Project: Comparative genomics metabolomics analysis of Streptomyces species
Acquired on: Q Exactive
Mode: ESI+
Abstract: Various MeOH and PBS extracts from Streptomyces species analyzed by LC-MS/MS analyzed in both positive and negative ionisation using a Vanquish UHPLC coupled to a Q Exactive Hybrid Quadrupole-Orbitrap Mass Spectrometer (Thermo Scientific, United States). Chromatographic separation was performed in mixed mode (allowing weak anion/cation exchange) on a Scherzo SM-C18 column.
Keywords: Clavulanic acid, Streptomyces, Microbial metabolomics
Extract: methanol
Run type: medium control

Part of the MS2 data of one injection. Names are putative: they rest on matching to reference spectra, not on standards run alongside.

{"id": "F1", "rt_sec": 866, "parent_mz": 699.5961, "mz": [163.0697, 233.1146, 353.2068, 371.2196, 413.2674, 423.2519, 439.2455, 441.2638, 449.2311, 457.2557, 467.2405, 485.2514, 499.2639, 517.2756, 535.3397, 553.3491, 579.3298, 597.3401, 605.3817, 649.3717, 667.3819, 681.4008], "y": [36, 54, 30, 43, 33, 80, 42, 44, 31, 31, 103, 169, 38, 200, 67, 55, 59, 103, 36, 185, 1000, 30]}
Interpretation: Not annotated.

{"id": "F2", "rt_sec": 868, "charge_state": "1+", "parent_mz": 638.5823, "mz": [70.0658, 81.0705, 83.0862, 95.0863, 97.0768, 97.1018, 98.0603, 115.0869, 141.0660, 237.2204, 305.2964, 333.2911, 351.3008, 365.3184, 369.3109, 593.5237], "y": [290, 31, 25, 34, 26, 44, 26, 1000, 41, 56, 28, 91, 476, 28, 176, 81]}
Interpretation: No confident match or formula.

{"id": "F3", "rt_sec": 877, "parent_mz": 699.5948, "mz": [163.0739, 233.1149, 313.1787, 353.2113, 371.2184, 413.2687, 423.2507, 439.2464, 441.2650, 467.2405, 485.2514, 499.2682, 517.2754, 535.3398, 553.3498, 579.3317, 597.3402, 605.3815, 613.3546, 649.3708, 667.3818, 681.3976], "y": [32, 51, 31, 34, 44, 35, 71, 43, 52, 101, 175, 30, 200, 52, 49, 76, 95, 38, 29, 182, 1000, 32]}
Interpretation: Unassigned.

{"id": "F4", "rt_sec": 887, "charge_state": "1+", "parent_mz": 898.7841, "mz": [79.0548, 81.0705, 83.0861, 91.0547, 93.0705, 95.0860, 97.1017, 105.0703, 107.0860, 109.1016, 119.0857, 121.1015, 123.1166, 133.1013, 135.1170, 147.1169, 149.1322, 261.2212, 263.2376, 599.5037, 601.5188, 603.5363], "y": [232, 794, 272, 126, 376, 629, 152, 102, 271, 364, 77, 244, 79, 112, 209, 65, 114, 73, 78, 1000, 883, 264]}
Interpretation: [M+NH4]+ of TG 54:5, C57H100O6 (rule-based lipid annotation).
Peaks:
  79.0548: C6H7+
  81.0705: C6H9+
  83.0861: C6H11+
  91.0547: C7H7+
  93.0705: C7H9+
  95.0860: C7H11+
  97.1017: C7H13+
  105.0703: C8H9+
  107.0860: C8H11+
  109.1016: C8H13+
  119.0857: C9H11+
  121.1015: C9H13+
  123.1166: C9H15+
  133.1013: C10H13+
  135.1170: C10H15+
  147.1169: C11H15+
  149.1322: C11H17+
  261.2212: C18H29O+
  263.2376: C18H31O+
  599.5037: C39H67O4+
  601.5188: C39H69O4+
  603.5363: C39H71O4+

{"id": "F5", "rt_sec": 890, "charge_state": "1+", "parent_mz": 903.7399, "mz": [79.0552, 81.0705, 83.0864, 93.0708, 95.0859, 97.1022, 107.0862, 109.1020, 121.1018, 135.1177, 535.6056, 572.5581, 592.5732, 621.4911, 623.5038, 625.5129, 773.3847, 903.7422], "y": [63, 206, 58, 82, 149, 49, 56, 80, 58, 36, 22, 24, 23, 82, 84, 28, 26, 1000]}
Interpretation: C57H100NaO6+; most likely C57H100O6 as [M+Na]+. No structure assigned. Likely class: Glycerolipids. Estimated probability 0.94.
Peaks:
  79.0552: C6H7+
  81.0705: C6H9+
  83.0864: C6H11+
  93.0708: C7H9+
  95.0859: C7H11+
  97.1022: C7H13+
  107.0862: C8H11+
  109.1020: C8H13+
  121.1018: C9H13+
  135.1177: C10H15+
  903.7422: C57H100NaO6+ (precursor)

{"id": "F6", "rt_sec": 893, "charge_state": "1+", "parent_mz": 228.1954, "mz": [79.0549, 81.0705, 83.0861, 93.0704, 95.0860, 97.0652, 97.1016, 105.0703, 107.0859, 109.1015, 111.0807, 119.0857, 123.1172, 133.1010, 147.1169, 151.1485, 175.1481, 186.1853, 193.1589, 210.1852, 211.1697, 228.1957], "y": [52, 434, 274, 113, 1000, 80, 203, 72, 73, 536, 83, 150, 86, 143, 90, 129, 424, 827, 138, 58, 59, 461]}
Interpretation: Composition C13H26NO2+; not identified further. Estimated probability 1.00.
Peaks:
  79.0549: C6H7+
  81.0705: C6H9+
  83.0861: C6H11+
  93.0704: C7H9+
  95.0860: C7H11+
  97.0652: C6H9O+
  97.1016: C7H13+
  105.0703: C8H9+
  107.0859: C8H11+
  109.1015: C8H13+
  111.0807: C7H11O+
  119.0857: C9H11+
  123.1172: C9H15+
  133.1010: C10H13+ (loss of C3H13NO2)
  147.1169: C11H15+ (loss of C2H11NO2)
  151.1485: C11H19+ (loss of C2H7NO2)
  175.1481: C13H19+ (loss of 2 H2O + NH3)
  186.1853: C11H24NO+ (loss of C2H2O)
  193.1589: C13H21O+ (loss of H2O + NH3)
  210.1852: C13H24NO+ (loss of H2O)
  211.1697: C13H23O2+ (loss of NH3)
  228.1957: C13H26NO2+ (precursor)

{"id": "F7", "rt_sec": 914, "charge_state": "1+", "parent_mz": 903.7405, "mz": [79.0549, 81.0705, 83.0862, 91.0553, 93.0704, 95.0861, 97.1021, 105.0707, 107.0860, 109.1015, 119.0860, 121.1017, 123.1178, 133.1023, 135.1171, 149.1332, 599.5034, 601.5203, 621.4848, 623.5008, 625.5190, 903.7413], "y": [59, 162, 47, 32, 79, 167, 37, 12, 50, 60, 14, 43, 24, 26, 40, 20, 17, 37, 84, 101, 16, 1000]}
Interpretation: C57H100NaO6+; most likely C57H100O6 as [M+Na]+. No structure assigned. Estimated probability 0.96.
Peaks:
  79.0549: C6H7+
  81.0705: C6H9+
  83.0862: C6H11+
  91.0553: C7H7+
  93.0704: C7H9+
  95.0861: C7H11+
  97.1021: C7H13+
  105.0707: C8H9+
  107.0860: C8H11+
  109.1015: C8H13+
  119.0860: C9H11+
  121.1017: C9H13+
  123.1178: C9H15+
  133.1023: C10H13+
  135.1171: C10H15+
  149.1332: C11H17+
  601.5203: C39H69O4+
  623.5008: C39H68NaO4+
  903.7413: C57H100NaO6+ (precursor)

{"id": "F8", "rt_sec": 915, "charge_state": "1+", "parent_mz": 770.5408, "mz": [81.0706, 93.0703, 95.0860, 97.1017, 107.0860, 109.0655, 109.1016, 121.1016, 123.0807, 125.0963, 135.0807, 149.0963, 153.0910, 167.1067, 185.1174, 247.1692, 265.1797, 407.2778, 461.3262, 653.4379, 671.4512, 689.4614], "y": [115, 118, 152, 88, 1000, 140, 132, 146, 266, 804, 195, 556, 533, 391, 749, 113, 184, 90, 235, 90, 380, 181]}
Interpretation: C42H76NO11+; most likely C42H72O11 as [M+NH4]+. No structure assigned. Estimated probability 0.98.
Peaks:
  81.0706: C6H9+
  93.0703: C7H9+
  95.0860: C7H11+
  97.1017: C7H13+
  107.0860: C8H11+
  109.0655: C7H9O+
  109.1016: C8H13+
  121.1016: C9H13+
  123.0807: C8H11O+
  125.0963: C8H13O+
  135.0807: C9H11O+
  149.0963: C10H13O+
  153.0910: C9H13O2+
  167.1067: C10H15O2+
  185.1174: C10H17O3+
  247.1692: C16H23O2+
  265.1797: C16H25O3+
  461.3262: C28H45O5+
  671.4512: C40H63O8+ (loss of C2H13NO3)

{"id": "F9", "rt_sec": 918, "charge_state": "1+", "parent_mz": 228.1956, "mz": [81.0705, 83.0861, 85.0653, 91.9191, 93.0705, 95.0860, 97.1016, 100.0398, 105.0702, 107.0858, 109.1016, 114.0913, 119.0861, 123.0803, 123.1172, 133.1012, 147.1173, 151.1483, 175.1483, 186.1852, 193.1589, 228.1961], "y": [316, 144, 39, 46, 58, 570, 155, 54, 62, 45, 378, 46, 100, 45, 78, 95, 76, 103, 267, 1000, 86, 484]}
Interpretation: C13H26NO2+; most likely C13H25NO2 as [M+H]+. No structure assigned. Estimated probability 0.90.
Chance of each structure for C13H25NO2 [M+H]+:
  0.14 N-(9-methyl-8-oxodecyl)acetamide, CC(=O)NCCCCCCCC(=O)C(C)C
  0.13 N-(10-oxoundecyl)acetamide, CC(=O)CCCCCCCCCNC(C)=O
  0.12 CCCC(O)CC1CCCC(CC(C)=O)N1
  0.04 N-(8-oxoundecyl)acetamide, CCCC(=O)CCCCCCCNC(C)=O
  0.57 not listed
Peaks:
  81.0705: C6H9+
  83.0861: C6H11+
  93.0705: C7H9+
  95.0860: C7H11+
  97.1016: C7H13+
  100.0398: C4H6NO2+
  105.0702: C8H9+
  107.0858: C8H11+
  109.1016: C8H13+
  114.0913: C6H12NO+
  119.0861: C9H11+
  123.0803: C8H11O+
  123.1172: C9H15+
  133.1012: C10H13+ (loss of C3H13NO2)
  147.1173: C11H15+ (loss of C2H11NO2)
  151.1483: C11H19+ (loss of C2H7NO2)
  175.1483: C13H19+ (loss of 2 H2O + NH3)
  186.1852: C11H24NO+ (loss of C2H2O)
  193.1589: C13H21O+ (loss of H2O + NH3)
  228.1961: C13H26NO2+ (precursor)

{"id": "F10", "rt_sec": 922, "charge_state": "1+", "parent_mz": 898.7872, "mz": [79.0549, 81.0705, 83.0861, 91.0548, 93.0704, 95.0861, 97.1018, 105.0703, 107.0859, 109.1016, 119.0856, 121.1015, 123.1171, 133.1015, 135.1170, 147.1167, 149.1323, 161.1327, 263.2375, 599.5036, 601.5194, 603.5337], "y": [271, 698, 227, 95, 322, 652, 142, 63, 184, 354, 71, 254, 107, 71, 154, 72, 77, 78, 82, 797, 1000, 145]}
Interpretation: [M+NH4]+ of TG 54:5, C57H100O6 (rule-based lipid annotation).
Peaks:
  79.0549: C6H7+
  81.0705: C6H9+
  83.0861: C6H11+
  91.0548: C7H7+
  93.0704: C7H9+
  95.0861: C7H11+
  97.1018: C7H13+
  105.0703: C8H9+
  107.0859: C8H11+
  109.1016: C8H13+
  119.0856: C9H11+
  121.1015: C9H13+
  123.1171: C9H15+
  133.1015: C10H13+
  135.1170: C10H15+
  147.1167: C11H15+
  149.1323: C11H17+
  161.1327: C12H17+
  263.2375: C18H31O+
  599.5036: C39H67O4+
  601.5194: C39H69O4+

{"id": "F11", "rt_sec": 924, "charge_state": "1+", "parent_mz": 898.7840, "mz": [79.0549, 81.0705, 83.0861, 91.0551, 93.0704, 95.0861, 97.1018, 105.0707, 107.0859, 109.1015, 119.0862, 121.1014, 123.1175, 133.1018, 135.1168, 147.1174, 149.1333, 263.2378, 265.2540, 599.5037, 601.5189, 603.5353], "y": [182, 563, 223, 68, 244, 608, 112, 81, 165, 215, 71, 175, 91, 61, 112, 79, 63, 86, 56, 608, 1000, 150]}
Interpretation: Level 3: TG 54:5 | C57H100O6 | [M+NH4]+.
Peaks:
  79.0549: C6H7+
  81.0705: C6H9+
  83.0861: C6H11+
  91.0551: C7H7+
  93.0704: C7H9+
  95.0861: C7H11+
  97.1018: C7H13+
  105.0707: C8H9+
  107.0859: C8H11+
  109.1015: C8H13+
  119.0862: C9H11+
  121.1014: C9H13+
  123.1175: C9H15+
  133.1018: C10H13+
  135.1168: C10H15+
  147.1174: C11H15+
  149.1333: C11H17+
  263.2378: C18H31O+
  265.2540: C18H33O+
  599.5037: C39H67O4+
  601.5189: C39H69O4+
  603.5353: C39H71O4+

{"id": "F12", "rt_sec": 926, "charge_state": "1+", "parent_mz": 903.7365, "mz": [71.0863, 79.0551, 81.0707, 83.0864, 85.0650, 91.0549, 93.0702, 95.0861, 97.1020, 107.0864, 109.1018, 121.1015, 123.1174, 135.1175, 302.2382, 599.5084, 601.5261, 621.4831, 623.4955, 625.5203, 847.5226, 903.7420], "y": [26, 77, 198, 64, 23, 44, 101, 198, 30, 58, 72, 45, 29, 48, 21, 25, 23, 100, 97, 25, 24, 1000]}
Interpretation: C57H100NaO6+; most likely C57H100O6 as [M+Na]+. No structure assigned. Estimated probability 0.96.
Peaks:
  71.0863: C5H11+
  79.0551: C6H7+
  81.0707: C6H9+
  83.0864: C6H11+
  85.0650: C5H9O+
  91.0549: C7H7+
  93.0702: C7H9+
  95.0861: C7H11+
  97.1020: C7H13+
  107.0864: C8H11+
  109.1018: C8H13+
  121.1015: C9H13+
  123.1174: C9H15+
  135.1175: C10H15+
  625.5203: C41H69O4+
  903.7420: C57H100NaO6+ (precursor)

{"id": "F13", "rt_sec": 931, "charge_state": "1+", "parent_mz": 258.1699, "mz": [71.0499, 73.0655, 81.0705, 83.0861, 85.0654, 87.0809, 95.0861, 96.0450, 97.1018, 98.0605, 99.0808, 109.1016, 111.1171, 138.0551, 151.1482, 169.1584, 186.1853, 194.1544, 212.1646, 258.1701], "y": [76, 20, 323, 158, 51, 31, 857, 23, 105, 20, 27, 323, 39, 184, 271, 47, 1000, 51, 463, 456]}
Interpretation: C13H24NO4+; most likely C13H23NO4 as [M+H]+. No structure assigned. Likely class: Carboxylic acids and derivatives. Estimated probability 0.89.
Peaks:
  71.0499: C4H7O+
  81.0705: C6H9+
  83.0861: C6H11+
  85.0654: C5H9O+
  95.0861: C7H11+
  97.1018: C7H13+
  109.1016: C8H13+
  138.0551: C7H8NO2+
  151.1482: C11H19+
  169.1584: C11H21O+ (loss of C2H3NO3)
  186.1853: C11H24NO+ (loss of C2O3)
  194.1544: C12H20NO+ (loss of CH2O2 + H2O)
  212.1646: C12H22NO2+ (loss of CH2O2)
  258.1701: C13H24NO4+ (precursor)

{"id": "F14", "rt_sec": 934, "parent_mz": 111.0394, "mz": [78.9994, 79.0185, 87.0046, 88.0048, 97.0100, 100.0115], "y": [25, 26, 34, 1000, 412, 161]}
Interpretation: No annotation.

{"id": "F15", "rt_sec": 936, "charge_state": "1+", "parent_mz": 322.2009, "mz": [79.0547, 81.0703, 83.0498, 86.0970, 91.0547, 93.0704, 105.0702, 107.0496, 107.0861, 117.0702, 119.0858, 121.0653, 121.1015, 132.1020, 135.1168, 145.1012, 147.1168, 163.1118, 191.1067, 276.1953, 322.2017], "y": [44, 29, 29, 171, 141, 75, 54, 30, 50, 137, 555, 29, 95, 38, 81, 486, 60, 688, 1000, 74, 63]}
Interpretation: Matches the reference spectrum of CFA-L-isoleucine. Formula C18H27NO4, ion [M+H]+, structure CCC1C=C(C(=O)NC(C(=O)O)C(C)CC)C2CCC(=O)C2C1. The spectrum does not separate it from CCC1CC2C(=O)CCC2C(C(=O)N=C(C(=O)O)C(C)CC)C1.
Peaks:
  79.0547: C6H7+
  81.0703: C6H9+
  83.0498: C5H7O+
  86.0970: C5H12N+
  91.0547: C7H7+
  93.0704: C7H9+
  105.0702: C8H9+
  107.0496: C7H7O+
  107.0861: C8H11+
  117.0702: C9H9+
  119.0858: C9H11+
  121.0653: C8H9O+
  121.1015: C9H13+
  132.1020: C6H14NO2+
  135.1168: C10H15+
  145.1012: C11H13+
  147.1168: C11H15+
  163.1118: C11H15O+
  191.1067: C12H15O2+
  322.2017: C18H28NO4+ (precursor)

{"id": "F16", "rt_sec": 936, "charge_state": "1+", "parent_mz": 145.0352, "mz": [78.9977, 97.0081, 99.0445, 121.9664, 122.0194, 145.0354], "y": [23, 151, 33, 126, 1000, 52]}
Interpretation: No annotation.

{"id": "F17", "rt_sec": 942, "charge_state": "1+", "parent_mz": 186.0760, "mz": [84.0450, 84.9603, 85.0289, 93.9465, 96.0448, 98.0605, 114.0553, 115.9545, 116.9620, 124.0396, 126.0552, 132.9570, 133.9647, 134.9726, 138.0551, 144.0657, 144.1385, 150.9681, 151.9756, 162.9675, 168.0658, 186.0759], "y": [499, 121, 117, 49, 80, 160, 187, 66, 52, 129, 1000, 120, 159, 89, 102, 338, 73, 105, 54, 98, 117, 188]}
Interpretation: Composition C8H12NO4+; not identified further. Estimated probability 1.00.
Peaks:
  84.0450: C4H6NO+
  85.0289: C4H5O2+
  96.0448: C5H6NO+ (loss of C3H6O3)
  98.0605: C5H8NO+ (loss of C3H4O3)
  114.0553: C5H8NO2+ (loss of C3H4O2)
  124.0396: C6H6NO2+ (loss of C2H6O2)
  126.0552: C6H8NO2+ (loss of C2H4O2)
  138.0551: C7H8NO2+ (loss of CH4O2)
  144.0657: C6H10NO3+ (loss of C2H2O)
  168.0658: C8H10NO3+ (loss of H2O)
  186.0759: C8H12NO4+ (precursor)

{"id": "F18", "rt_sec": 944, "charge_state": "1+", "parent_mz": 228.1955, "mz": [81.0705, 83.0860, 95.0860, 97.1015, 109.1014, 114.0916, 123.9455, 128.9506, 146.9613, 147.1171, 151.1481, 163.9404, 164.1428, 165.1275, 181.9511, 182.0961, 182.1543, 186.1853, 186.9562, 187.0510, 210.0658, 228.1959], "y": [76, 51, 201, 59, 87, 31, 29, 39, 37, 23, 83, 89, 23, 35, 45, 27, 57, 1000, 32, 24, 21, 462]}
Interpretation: C13H26NO2+; most likely C13H25NO2 as [M+H]+. No structure assigned. Estimated probability 0.93.
Chance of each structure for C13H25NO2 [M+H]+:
  0.14 N-(9-methyl-8-oxodecyl)acetamide, CC(=O)NCCCCCCCC(=O)C(C)C
  0.13 N-(10-oxoundecyl)acetamide, CC(=O)CCCCCCCCCNC(C)=O
  0.12 CCCC(O)CC1CCCC(CC(C)=O)N1
  0.04 N-(8-oxoundecyl)acetamide, CCCC(=O)CCCCCCCNC(C)=O
  0.57 not listed
Peaks:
  81.0705: C6H9+
  83.0860: C6H11+
  95.0860: C7H11+
  97.1015: C7H13+
  109.1014: C8H13+
  151.1481: C11H19+ (loss of C2H7NO2)
  182.1543: C11H20NO+ (loss of C2H6O)
  186.1853: C11H24NO+ (loss of C2H2O)
  228.1959: C13H26NO2+ (precursor)

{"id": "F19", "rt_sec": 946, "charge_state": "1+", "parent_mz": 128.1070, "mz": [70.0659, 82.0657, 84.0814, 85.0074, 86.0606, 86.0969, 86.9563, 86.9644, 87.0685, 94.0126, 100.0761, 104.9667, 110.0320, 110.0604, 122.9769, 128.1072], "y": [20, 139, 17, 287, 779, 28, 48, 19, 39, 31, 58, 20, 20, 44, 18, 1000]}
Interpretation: Composition C7H14NO+; not identified further. Estimated probability 0.95.
Peaks:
  82.0657: C5H8N+ (loss of C2H6O)
  86.0606: C4H8NO+ (loss of C3H6)
  100.0761: C5H10NO+ (loss of C2H4)
  128.1072: C7H14NO+ (precursor)
